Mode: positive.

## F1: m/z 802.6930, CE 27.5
'57.0708' '421' = C4H9+
'67.0551' '508' = C5H7+
'69.0707' '353' = C5H9+
'81.0706' '806' = C6H9+
'83.0863' '509' = C6H11+
'95.0862' '999' = C7H11+
'97.1018' '338' = C7H13+
'109.1017' '629' = C8H13+
'121.1016' '508'
'135.1172' '386'
Which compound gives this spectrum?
Likely formula C50H88O6 ([M+NH4]+, ion C50H92NO6+). Class: Glycerolipids. Elutes at 1046 s.

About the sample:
Sample origin: Homo sapiens
MS platform: Thermo Q Exactive Orbitrap
Extract: hexane phase (neutral lipids)
Material: adipose tissue
Clinical group: healthy
Sample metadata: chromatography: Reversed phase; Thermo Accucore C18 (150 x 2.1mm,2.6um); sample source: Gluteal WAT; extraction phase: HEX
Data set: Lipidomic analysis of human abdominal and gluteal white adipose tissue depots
